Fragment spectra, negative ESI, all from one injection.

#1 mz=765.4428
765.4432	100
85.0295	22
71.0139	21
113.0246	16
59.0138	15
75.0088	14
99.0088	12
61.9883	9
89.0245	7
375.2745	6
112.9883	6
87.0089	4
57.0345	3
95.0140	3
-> The ion is C41H65O13-. Estimated probability 0.99. CE 27.5.
Assigned peaks: m/z 57.0345 C3H5O-; m/z 59.0138 C2H3O2-; m/z 71.0139 C3H3O2-; m/z 75.0088 C2H3O3-; m/z 85.0295 C4H5O2-; m/z 87.0089 C3H3O3-; m/z 89.0245 C3H5O3-; m/z 95.0140 C5H3O2-; m/z 99.0088 C4H3O3-; m/z 112.9883 C4HO4-; m/z 113.0246 C5H5O3-; m/z 765.4432 precursor

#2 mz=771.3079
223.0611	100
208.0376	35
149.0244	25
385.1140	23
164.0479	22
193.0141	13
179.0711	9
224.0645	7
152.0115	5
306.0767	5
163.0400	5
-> The ion is C36H51O18-. Estimated probability 0.93. CE 27.5.
Assigned peaks: m/z 149.0244 C8H5O3-; m/z 163.0400 C9H7O3-; m/z 164.0479 C9H8O3-•; m/z 179.0711 C10H11O3-; m/z 193.0141 C9H5O5-; m/z 208.0376 C10H8O5-•; m/z 223.0611 C11H11O5-; m/z 385.1140 C17H21O10-

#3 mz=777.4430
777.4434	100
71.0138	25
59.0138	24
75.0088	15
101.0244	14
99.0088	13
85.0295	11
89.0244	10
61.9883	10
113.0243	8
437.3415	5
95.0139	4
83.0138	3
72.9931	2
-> The ion is C42H65O13-. Estimated probability 1.00. CE 27.5.
Assigned peaks: m/z 59.0138 C2H3O2-; m/z 71.0138 C3H3O2-; m/z 72.9931 C2HO3-; m/z 75.0088 C2H3O3-; m/z 83.0138 C4H3O2-; m/z 85.0295 C4H5O2-; m/z 89.0244 C3H5O3-; m/z 95.0139 C5H3O2-; m/z 99.0088 C4H3O3-; m/z 101.0244 C4H5O3-; m/z 113.0243 C5H5O3-; m/z 777.4434 precursor

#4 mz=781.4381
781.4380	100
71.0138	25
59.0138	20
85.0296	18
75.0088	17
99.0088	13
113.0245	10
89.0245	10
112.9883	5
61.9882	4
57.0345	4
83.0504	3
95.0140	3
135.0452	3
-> Level 3: related to the [M-H]- ion of Momordin Ic, CC1(C)CCC2(C(=O)O)CCC3(C)C(=CCC4C5(C)CCC(OC6OC(C(=O)O)C(O)C(OC7OCC(O)C(O)C7O)C6O)C(C)(C)C5CCC43C)C2C1, with +H2O (+18.0106 Da). (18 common, 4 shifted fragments) That gives C41H65O14-. Probably water added: a hydrated form, or a less dehydrated ion of the same compound; the site is not known. The formula is firmer than the structure. CE 27.5.
Assigned peaks: m/z 57.0345 C3H5O-; m/z 59.0138 C2H3O2-; m/z 71.0138 C3H3O2-; m/z 75.0088 C2H3O3-; m/z 85.0296 C4H5O2-; m/z 89.0245 C3H5O3-; m/z 95.0140 C5H3O2-; m/z 99.0088 C4H3O3-; m/z 113.0245 C5H5O3-; m/z 781.4380 precursor

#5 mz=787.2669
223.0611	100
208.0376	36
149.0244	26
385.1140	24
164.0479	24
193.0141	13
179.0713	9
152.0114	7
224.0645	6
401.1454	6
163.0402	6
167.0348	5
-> The ion is C35H47O20-. Estimated probability 0.94. CE 27.5.
Assigned peaks: m/z 149.0244 C8H5O3-; m/z 163.0402 C9H7O3-; m/z 164.0479 C9H8O3-•; m/z 167.0348 C8H7O4-; m/z 179.0713 C10H11O3-; m/z 193.0141 C9H5O5-; m/z 208.0376 C10H8O5-•; m/z 223.0611 C11H11O5-; m/z 385.1140 C17H21O10-; m/z 401.1454 C18H25O10-

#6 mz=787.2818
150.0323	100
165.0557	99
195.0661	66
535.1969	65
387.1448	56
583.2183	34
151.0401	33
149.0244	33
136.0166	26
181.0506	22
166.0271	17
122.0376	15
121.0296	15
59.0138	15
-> The ion is C39H47O17-. Estimated probability 0.96. CE 27.5.
Assigned peaks: m/z 59.0138 C2H3O2-; m/z 121.0296 C7H5O2-; m/z 122.0376 C7H6O2-•; m/z 136.0166 C7H4O3-•; m/z 149.0244 C8H5O3-; m/z 150.0323 C8H6O3-•; m/z 151.0401 C8H7O3-; m/z 165.0557 C9H9O3-; m/z 166.0271 C8H6O4-•; m/z 181.0506 C9H9O4-; m/z 195.0661 C10H11O4-; m/z 387.1448 C21H23O7-

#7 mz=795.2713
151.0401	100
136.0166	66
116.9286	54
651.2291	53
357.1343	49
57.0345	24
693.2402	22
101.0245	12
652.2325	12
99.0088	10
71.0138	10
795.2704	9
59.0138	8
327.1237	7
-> Likely formula C37H48O19 ([M-H]-, ion C37H47O19-). Estimated probability 0.99. CE 27.5.
Candidates for C37H48O19 [M-H]-, with the chance of each: COc1cc(C2OCC3C(c4ccc(OC5OC(COC(=O)CC(C)(O)CC(=O)O)C(O)C(O)C5OC5OCC(O)(CO)C5O)c(OC)c4)OCC23)ccc1O (in silico) 12%; other 88%
Assigned peaks: m/z 57.0345 C3H5O-; m/z 59.0138 C2H3O2-; m/z 71.0138 C3H3O2-; m/z 99.0088 C4H3O3-; m/z 101.0245 C4H5O3-; m/z 136.0166 C7H4O3-•; m/z 151.0401 C8H7O3-; m/z 327.1237 C19H19O5-; m/z 357.1343 C20H21O6-; m/z 693.2402 C33H41O16- (loss of C4H6O3); m/z 795.2704 precursor

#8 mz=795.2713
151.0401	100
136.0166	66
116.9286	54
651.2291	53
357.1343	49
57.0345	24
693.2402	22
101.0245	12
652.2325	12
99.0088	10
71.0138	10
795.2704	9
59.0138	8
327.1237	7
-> Likely formula C37H48O19 ([M-H]-, ion C37H47O19-). Likely class: Lignan glycosides. Estimated probability 0.99. CE 27.5.
Candidates for C37H48O19 [M-H]-, with the chance of each: COc1cc(C2OCC3C(c4ccc(OC5OC(COC(=O)CC(C)(O)CC(=O)O)C(O)C(O)C5OC5OCC(O)(CO)C5O)c(OC)c4)OCC23)ccc1O (in silico) 12%; other 88%
Assigned peaks: m/z 57.0345 C3H5O-; m/z 59.0138 C2H3O2-; m/z 71.0138 C3H3O2-; m/z 99.0088 C4H3O3-; m/z 101.0245 C4H5O3-; m/z 136.0166 C7H4O3-•; m/z 151.0401 C8H7O3-; m/z 327.1237 C19H19O5-; m/z 357.1343 C20H21O6-; m/z 693.2402 C33H41O16- (loss of C4H6O3); m/z 795.2704 precursor

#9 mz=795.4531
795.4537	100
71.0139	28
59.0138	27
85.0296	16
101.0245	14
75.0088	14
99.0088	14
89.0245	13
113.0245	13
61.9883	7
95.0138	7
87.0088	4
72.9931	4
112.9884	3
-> The ion is C42H67O14-. Estimated probability 1.00. CE 27.5.
Assigned peaks: m/z 59.0138 C2H3O2-; m/z 71.0139 C3H3O2-; m/z 72.9931 C2HO3-; m/z 75.0088 C2H3O3-; m/z 85.0296 C4H5O2-; m/z 87.0088 C3H3O3-; m/z 89.0245 C3H5O3-; m/z 95.0138 C5H3O2-; m/z 99.0088 C4H3O3-; m/z 101.0245 C4H5O3-; m/z 112.9884 C4HO4-; m/z 113.0245 C5H5O3-; m/z 795.4537 precursor

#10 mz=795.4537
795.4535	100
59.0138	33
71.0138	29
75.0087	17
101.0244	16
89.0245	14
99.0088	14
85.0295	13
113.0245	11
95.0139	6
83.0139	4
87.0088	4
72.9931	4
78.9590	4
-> Likely formula C42H68O14 ([M-H]-, ion C42H67O14-). Likely class: Prenol lipids. Estimated probability 0.98. CE 27.5.
Assigned peaks: m/z 59.0138 C2H3O2-; m/z 71.0138 C3H3O2-; m/z 72.9931 C2HO3-; m/z 75.0087 C2H3O3-; m/z 83.0139 C4H3O2-; m/z 85.0295 C4H5O2-; m/z 87.0088 C3H3O3-; m/z 89.0245 C3H5O3-; m/z 95.0139 C5H3O2-; m/z 99.0088 C4H3O3-; m/z 101.0244 C4H5O3-; m/z 113.0245 C5H5O3-; m/z 795.4535 precursor

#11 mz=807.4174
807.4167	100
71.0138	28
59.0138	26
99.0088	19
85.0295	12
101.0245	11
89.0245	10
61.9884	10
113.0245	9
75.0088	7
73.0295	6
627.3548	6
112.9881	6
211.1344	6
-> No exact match. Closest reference: Zingibroside R1, CC1(C)CCC2(C(=O)O)CCC3(C)C(=CCC4C5(C)CCC(OC6OC(C(=O)O)C(O)C(O)C6OC6OC(CO)C(O)C(O)C6O)C(C)(C)C5CCC43C)C2C1 ([M-H]- 793.4380), shifted by +13.9793 (+O -H2). 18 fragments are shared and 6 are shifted. So [M-H]- of C42H64O15. Likely change: CH2 oxidized to a carbonyl. The scaffold is a hypothesis. CE 27.5.
Assigned peaks: m/z 59.0138 C2H3O2-; m/z 71.0138 C3H3O2-; m/z 73.0295 C3H5O2-; m/z 75.0088 C2H3O3-; m/z 85.0295 C4H5O2-; m/z 89.0245 C3H5O3-; m/z 99.0088 C4H3O3-; m/z 101.0245 C4H5O3-; m/z 112.9881 C4HO4-; m/z 113.0245 C5H5O3-; m/z 627.3548 C36H51O9- (loss of C6H12O6); m/z 807.4167 precursor

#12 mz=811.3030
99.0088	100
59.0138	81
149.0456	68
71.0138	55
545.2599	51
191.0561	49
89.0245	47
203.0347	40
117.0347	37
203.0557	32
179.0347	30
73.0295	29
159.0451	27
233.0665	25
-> The ion is C38H51O19-. Estimated probability 0.94. CE 27.5.
Assigned peaks: m/z 59.0138 C2H3O2-; m/z 71.0138 C3H3O2-; m/z 73.0295 C3H5O2-; m/z 89.0245 C3H5O3-; m/z 99.0088 C4H3O3-; m/z 117.0347 C8H5O-; m/z 149.0456 C5H9O5-; m/z 159.0451 C10H7O2-; m/z 179.0347 C9H7O4-; m/z 191.0561 C7H11O6-; m/z 203.0347 C11H7O4-; m/z 233.0665 C9H13O7-

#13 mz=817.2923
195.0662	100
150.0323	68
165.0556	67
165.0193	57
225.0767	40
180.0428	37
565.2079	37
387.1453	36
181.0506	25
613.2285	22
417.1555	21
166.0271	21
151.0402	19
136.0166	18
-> Likely formula C40H50O18 ([M-H]-, ion C40H49O18-). Estimated probability 0.98. CE 27.5.
Assigned peaks: m/z 136.0166 C7H4O3-•; m/z 150.0323 C8H6O3-•; m/z 151.0402 C8H7O3-; m/z 165.0193 C8H5O4-; m/z 165.0556 C9H9O3-; m/z 166.0271 C8H6O4-•; m/z 180.0428 C9H8O4-•; m/z 181.0506 C9H9O4-; m/z 195.0662 C10H11O4-; m/z 225.0767 C11H13O5-; m/z 387.1453 C21H23O7-; m/z 417.1555 C22H25O8-; m/z 565.2079 C31H33O10-

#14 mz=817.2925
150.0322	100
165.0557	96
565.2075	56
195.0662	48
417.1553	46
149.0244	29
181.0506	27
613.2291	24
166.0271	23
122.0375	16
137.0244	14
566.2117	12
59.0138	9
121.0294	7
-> Likely formula C40H50O18 ([M-H]-, ion C40H49O18-). Estimated probability 0.93. CE 27.5.
Assigned peaks: m/z 59.0138 C2H3O2-; m/z 121.0294 C7H5O2-; m/z 122.0375 C7H6O2-•; m/z 137.0244 C7H5O3-; m/z 149.0244 C8H5O3-; m/z 150.0322 C8H6O3-•; m/z 165.0557 C9H9O3-; m/z 166.0271 C8H6O4-•; m/z 181.0506 C9H9O4-; m/z 195.0662 C10H11O4-; m/z 613.2291 C32H37O12-

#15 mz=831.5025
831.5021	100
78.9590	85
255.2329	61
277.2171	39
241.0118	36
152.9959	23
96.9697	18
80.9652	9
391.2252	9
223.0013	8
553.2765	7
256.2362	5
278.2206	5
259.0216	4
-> Lipid: PI 16:0_18:3 (C43H77O13P, [M-H]-). CE 27.5.
Assigned peaks: m/z 78.9590 O3P-; m/z 96.9697 H2O4P-; m/z 152.9959 C3H6O5P-; m/z 223.0013 C6H8O7P-; m/z 241.0118 C6H10O8P-; m/z 255.2329 C16H31O2-; m/z 277.2171 C18H29O2-; m/z 831.5021 precursor

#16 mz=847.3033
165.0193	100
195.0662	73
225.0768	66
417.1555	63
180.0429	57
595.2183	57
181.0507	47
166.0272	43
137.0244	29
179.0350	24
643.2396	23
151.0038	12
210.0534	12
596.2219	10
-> Likely formula C41H52O19 ([M-H]-, ion C41H51O19-). Estimated probability 0.97. CE 27.5.
Assigned peaks: m/z 137.0244 C7H5O3-; m/z 165.0193 C8H5O4-; m/z 166.0272 C8H6O4-•; m/z 179.0350 C9H7O4-; m/z 180.0429 C9H8O4-•; m/z 181.0507 C9H9O4-; m/z 195.0662 C10H11O4-; m/z 210.0534 C10H10O5-•; m/z 225.0768 C11H13O5-; m/z 417.1555 C22H25O8-; m/z 643.2396 C33H39O13-

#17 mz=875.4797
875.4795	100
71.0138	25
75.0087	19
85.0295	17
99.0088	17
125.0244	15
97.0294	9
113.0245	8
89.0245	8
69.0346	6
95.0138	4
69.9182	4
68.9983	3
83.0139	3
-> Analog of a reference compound (CC1OC(OC2C(O)C(C(=O)O)OC(OC3CCC4(C)C(CCC5(C)C4C=CC4=C6CC(C)(C)CC(O)C6(C)CCC45C)C3(C)C)C2OC2OCC(O)C(O)C2O)C(O)C(O)C1O); mass difference -18.0106, -H2O. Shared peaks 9, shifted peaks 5. Ion formula C47H71O15-. Suggests water lost: an anhydro form, or an in-source dehydration ion of the same compound. The link is tentative. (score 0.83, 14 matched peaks). CE 27.5.
Assigned peaks: m/z 68.9983 C3HO2-; m/z 69.0346 C4H5O-; m/z 71.0138 C3H3O2-; m/z 75.0087 C2H3O3-; m/z 83.0139 C4H3O2-; m/z 85.0295 C4H5O2-; m/z 89.0245 C3H5O3-; m/z 95.0138 C5H3O2-; m/z 97.0294 C5H5O2-; m/z 99.0088 C4H3O3-; m/z 113.0245 C5H5O3-; m/z 125.0244 C6H5O3-; m/z 875.4795 precursor

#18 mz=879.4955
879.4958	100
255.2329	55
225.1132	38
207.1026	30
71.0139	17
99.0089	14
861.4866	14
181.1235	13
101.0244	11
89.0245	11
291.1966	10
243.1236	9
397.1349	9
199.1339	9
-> Likely formula C43H76O18 ([M-H]-, ion C43H75O18-). Estimated probability 0.90. CE 27.5.
Assigned peaks: m/z 71.0139 C3H3O2-; m/z 89.0245 C3H5O3-; m/z 99.0089 C4H3O3-; m/z 101.0244 C4H5O3-; m/z 181.1235 C11H17O2-; m/z 199.1339 C11H19O3-; m/z 207.1026 C12H15O3-; m/z 225.1132 C12H17O4-; m/z 243.1236 C12H19O5-; m/z 255.2329 C16H31O2-; m/z 291.1966 C18H27O3-; m/z 861.4866 C43H73O17- (loss of H2O); m/z 879.4958 precursor

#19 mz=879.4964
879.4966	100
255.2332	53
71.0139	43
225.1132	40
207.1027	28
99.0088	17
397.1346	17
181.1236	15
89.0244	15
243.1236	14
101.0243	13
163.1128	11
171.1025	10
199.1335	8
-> The ion is C43H75O18-. Estimated probability 0.93. CE 27.5.
Assigned peaks: m/z 71.0139 C3H3O2-; m/z 89.0244 C3H5O3-; m/z 99.0088 C4H3O3-; m/z 101.0243 C4H5O3-; m/z 163.1128 C11H15O-; m/z 171.1025 C9H15O3-; m/z 181.1236 C11H17O2-; m/z 207.1027 C12H15O3-; m/z 225.1132 C12H17O4-; m/z 243.1236 C12H19O5-; m/z 255.2332 C16H31O2-; m/z 879.4966 precursor

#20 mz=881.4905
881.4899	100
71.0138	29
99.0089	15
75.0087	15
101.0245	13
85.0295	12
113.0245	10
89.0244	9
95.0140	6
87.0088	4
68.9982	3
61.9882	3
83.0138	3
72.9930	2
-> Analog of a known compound (CC1OC(OC2C(OC3C(OC4CCC5(C)C(CCC6(C)C5CC=C5C7CC(C)(C)CC(O)C7(C)CCC56C)C4(C)C)OC(C(=O)O)C(O)C3O)OC(CO)C(O)C2O)C(O)C(O)C1O); mass difference -44.0262, -C2H4O. 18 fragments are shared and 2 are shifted. That gives C46H74O16 ([M-H]-). The link is tentative. CE 27.5.
Assigned peaks: m/z 68.9982 C3HO2-; m/z 71.0138 C3H3O2-; m/z 72.9930 C2HO3-; m/z 75.0087 C2H3O3-; m/z 83.0138 C4H3O2-; m/z 85.0295 C4H5O2-; m/z 87.0088 C3H3O3-; m/z 89.0244 C3H5O3-; m/z 95.0140 C5H3O2-; m/z 99.0089 C4H3O3-; m/z 101.0245 C4H5O3-; m/z 113.0245 C5H5O3-; m/z 881.4899 precursor

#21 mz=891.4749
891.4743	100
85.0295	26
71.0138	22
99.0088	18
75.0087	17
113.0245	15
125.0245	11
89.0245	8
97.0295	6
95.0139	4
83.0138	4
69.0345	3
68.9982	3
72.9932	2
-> Likely formula C47H72O16 ([M-H]-, ion C47H71O16-). Estimated probability 0.93. CE 27.5.
Assigned peaks: m/z 68.9982 C3HO2-; m/z 69.0345 C4H5O-; m/z 71.0138 C3H3O2-; m/z 72.9932 C2HO3-; m/z 75.0087 C2H3O3-; m/z 83.0138 C4H3O2-; m/z 85.0295 C4H5O2-; m/z 89.0245 C3H5O3-; m/z 95.0139 C5H3O2-; m/z 97.0295 C5H5O2-; m/z 99.0088 C4H3O3-; m/z 113.0245 C5H5O3-; m/z 125.0245 C6H5O3-; m/z 891.4743 precursor

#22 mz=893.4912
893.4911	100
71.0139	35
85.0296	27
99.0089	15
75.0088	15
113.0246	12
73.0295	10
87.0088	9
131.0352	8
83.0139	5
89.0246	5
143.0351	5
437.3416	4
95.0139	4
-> Likely formula C47H74O16 ([M-H]-, ion C47H73O16-). Estimated probability 0.91. CE 27.5.
Candidates for C47H74O16 [M-H]-, with the chance of each: CC1OC(OC2C(OC3C(OC4CCC5(C)C(CCC6(C)C5CC=C5C7CC(C)(C)CC(=O)C7(C)CCC56C)C4(C)C)OC(C(=O)O)C(O)C3O)OCC(O)C2O)C(O)C(O)C1O 17%; CC1OC(OC2C(O)C(C(=O)O)OC(OC3CCC4(C)C(CCC5(C)C4C=CC4=C6CC(C)(C)CC(O)C6(C)CCC45C)C3(C)C)C2OC2OCC(O)C(O)C2O)C(O)C(O)C1O 11%; other 72%
Assigned peaks: m/z 71.0139 C3H3O2-; m/z 73.0295 C3H5O2-; m/z 75.0088 C2H3O3-; m/z 83.0139 C4H3O2-; m/z 85.0296 C4H5O2-; m/z 87.0088 C3H3O3-; m/z 89.0246 C3H5O3-; m/z 95.0139 C5H3O2-; m/z 99.0089 C4H3O3-; m/z 113.0246 C5H5O3-; m/z 131.0352 C5H7O4-; m/z 143.0351 C6H7O4-; m/z 893.4911 precursor

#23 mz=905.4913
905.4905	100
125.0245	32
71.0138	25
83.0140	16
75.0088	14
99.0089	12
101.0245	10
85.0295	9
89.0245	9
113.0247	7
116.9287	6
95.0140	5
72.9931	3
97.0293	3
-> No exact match. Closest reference: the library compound, CC1OC(OC2C(O)C(C(=O)O)OC(OC3CCC4(C)C(CCC5(C)C4C=CC4=C6CC(C)(C)CC(O)C6(C)CCC45C)C3(C)C)C2OC2OCC(O)C(O)C2O)C(O)C(O)C1O ([M-H]- 893.4904), shifted by +12.0000 (+C). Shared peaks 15, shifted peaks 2. Ion C48H73O16-, neutral C48H74O16. The link is tentative. CE 27.5.
Assigned peaks: m/z 71.0138 C3H3O2-; m/z 72.9931 C2HO3-; m/z 75.0088 C2H3O3-; m/z 83.0140 C4H3O2-; m/z 85.0295 C4H5O2-; m/z 89.0245 C3H5O3-; m/z 95.0140 C5H3O2-; m/z 97.0293 C5H5O2-; m/z 99.0089 C4H3O3-; m/z 101.0245 C4H5O3-; m/z 113.0247 C5H5O3-; m/z 125.0245 C6H5O3-; m/z 905.4905 precursor

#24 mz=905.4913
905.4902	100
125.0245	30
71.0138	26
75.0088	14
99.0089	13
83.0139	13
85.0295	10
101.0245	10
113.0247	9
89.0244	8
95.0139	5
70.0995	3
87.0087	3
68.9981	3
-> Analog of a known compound (CC1OC(OC2C(O)C(C(=O)O)OC(OC3CCC4(C)C(CCC5(C)C4C=CC4=C6CC(C)(C)CC(O)C6(C)CCC45C)C3(C)C)C2OC2OCC(O)C(O)C2O)C(O)C(O)C1O); mass difference +12.0000, +C. 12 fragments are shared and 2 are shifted. Likely C48H74O16, observed as [M-H]-. The scaffold is a hypothesis. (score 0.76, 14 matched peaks). CE 27.5.
Assigned peaks: m/z 68.9981 C3HO2-; m/z 71.0138 C3H3O2-; m/z 75.0088 C2H3O3-; m/z 83.0139 C4H3O2-; m/z 85.0295 C4H5O2-; m/z 87.0087 C3H3O3-; m/z 89.0244 C3H5O3-; m/z 95.0139 C5H3O2-; m/z 99.0089 C4H3O3-; m/z 101.0245 C4H5O3-; m/z 113.0247 C5H5O3-; m/z 125.0245 C6H5O3-; m/z 905.4902 precursor

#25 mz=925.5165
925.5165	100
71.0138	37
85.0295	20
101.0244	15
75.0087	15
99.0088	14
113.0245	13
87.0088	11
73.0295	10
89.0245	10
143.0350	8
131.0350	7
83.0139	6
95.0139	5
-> Level 2: C48H78O17 | [M-H]- | CC1OC(OC2C(OC3C(OC4CCC5(C)C(CCC6(C)C5CC=C5C7CC(C)(C)CC(O)C7(C)CCC56C)C4(C)C)OC(C(=O)O)C(O)C3O)OC(CO)C(O)C2O)C(O)C(O)C1O A positional isomer or stereoisomer could give the same spectrum. CE 27.5.
Assigned peaks: m/z 71.0138 C3H3O2-; m/z 73.0295 C3H5O2-; m/z 75.0087 C2H3O3-; m/z 83.0139 C4H3O2-; m/z 85.0295 C4H5O2-; m/z 87.0088 C3H3O3-; m/z 89.0245 C3H5O3-; m/z 95.0139 C5H3O2-; m/z 99.0088 C4H3O3-; m/z 101.0244 C4H5O3-; m/z 113.0245 C5H5O3-; m/z 131.0350 C5H7O4-; m/z 143.0350 C6H7O4-; m/z 925.5165 precursor

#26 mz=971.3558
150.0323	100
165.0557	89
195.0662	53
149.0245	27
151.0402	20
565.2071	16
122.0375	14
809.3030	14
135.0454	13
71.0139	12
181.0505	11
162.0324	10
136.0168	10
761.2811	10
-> Likely formula C48H60O21 ([M-H]-, ion C48H59O21-). Estimated probability 0.97. CE 27.5.
Assigned peaks: m/z 71.0139 C3H3O2-; m/z 122.0375 C7H6O2-•; m/z 135.0454 C8H7O2-; m/z 136.0168 C7H4O3-•; m/z 149.0245 C8H5O3-; m/z 150.0323 C8H6O3-•; m/z 151.0402 C8H7O3-; m/z 162.0324 C9H6O3-•; m/z 165.0557 C9H9O3-; m/z 181.0505 C9H9O4-; m/z 195.0662 C10H11O4-; m/z 809.3030 C42H49O16- (loss of C6H10O5)

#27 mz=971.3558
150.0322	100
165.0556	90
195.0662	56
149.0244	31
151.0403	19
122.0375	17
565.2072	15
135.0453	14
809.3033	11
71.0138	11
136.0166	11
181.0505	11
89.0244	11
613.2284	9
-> Likely formula C48H60O21 ([M-H]-, ion C48H59O21-). Estimated probability 0.97. CE 27.5.
Assigned peaks: m/z 71.0138 C3H3O2-; m/z 89.0244 C3H5O3-; m/z 122.0375 C7H6O2-•; m/z 135.0453 C8H7O2-; m/z 136.0166 C7H4O3-•; m/z 149.0244 C8H5O3-; m/z 150.0322 C8H6O3-•; m/z 151.0403 C8H7O3-; m/z 165.0556 C9H9O3-; m/z 181.0505 C9H9O4-; m/z 195.0662 C10H11O4-; m/z 809.3033 C42H49O16- (loss of C6H10O5)

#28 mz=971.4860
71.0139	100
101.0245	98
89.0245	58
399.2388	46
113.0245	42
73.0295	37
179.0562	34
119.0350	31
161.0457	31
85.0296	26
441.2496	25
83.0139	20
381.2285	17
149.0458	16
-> The ion is C48H75O20-. Estimated probability 0.93. CE 27.5.
Assigned peaks: m/z 71.0139 C3H3O2-; m/z 73.0295 C3H5O2-; m/z 83.0139 C4H3O2-; m/z 85.0296 C4H5O2-; m/z 89.0245 C3H5O3-; m/z 101.0245 C4H5O3-; m/z 113.0245 C5H5O3-; m/z 119.0350 C4H7O4-; m/z 149.0458 C5H9O5-; m/z 161.0457 C6H9O5-; m/z 179.0562 C6H11O6-; m/z 381.2285 C21H33O6-; m/z 399.2388 C21H35O7-; m/z 441.2496 C23H37O8-

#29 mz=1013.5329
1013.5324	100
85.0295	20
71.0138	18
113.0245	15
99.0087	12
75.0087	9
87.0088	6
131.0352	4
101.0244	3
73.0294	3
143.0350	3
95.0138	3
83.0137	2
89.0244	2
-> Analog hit: a known compound | CC1OC(OC2C(OC3C(OC4CCC5(C)C(CCC6(C)C5CC=C5C7CC(C)(C)CC(O)C7(C)CCC56C)C4(C)C)OC(C(=O)O)C(O)C3O)OC(CO)C(O)C2O)C(O)C(O)C1O | [M+HCOO]- | delta +42.0106 | +C2H2O. (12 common, 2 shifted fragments) Formula C50H80O18, [M+HCOO]-. The scaffold is a hypothesis. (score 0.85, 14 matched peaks). CE 27.5.
Assigned peaks: m/z 71.0138 C3H3O2-; m/z 73.0294 C3H5O2-; m/z 75.0087 C2H3O3-; m/z 83.0137 C4H3O2-; m/z 85.0295 C4H5O2-; m/z 87.0088 C3H3O3-; m/z 89.0244 C3H5O3-; m/z 99.0087 C4H3O3-; m/z 101.0244 C4H5O3-; m/z 113.0245 C5H5O3-; m/z 131.0352 C5H7O4-; m/z 143.0350 C6H7O4-; m/z 1013.5324 precursor

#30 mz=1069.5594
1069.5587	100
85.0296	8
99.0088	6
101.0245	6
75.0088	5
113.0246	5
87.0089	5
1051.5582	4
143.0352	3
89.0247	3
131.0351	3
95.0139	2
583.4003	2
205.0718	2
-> Likely formula C54H86O21 ([M-H]-, ion C54H85O21-). Estimated probability 0.97. CE 27.5.
Assigned peaks: m/z 75.0088 C2H3O3-; m/z 85.0296 C4H5O2-; m/z 87.0089 C3H3O3-; m/z 89.0247 C3H5O3-; m/z 95.0139 C5H3O2-; m/z 99.0088 C4H3O3-; m/z 101.0245 C4H5O3-; m/z 113.0246 C5H5O3-; m/z 131.0351 C5H7O4-; m/z 143.0352 C6H7O4-; m/z 205.0718 C8H13O6-; m/z 1069.5587 precursor

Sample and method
Organism listed for the study: Pterocarpus macrocarpus
Acquired on: Q Exactive
Dataset: Reference metabolome of Pterocarpus macrocarpus, several tissues, redundant spectra removed
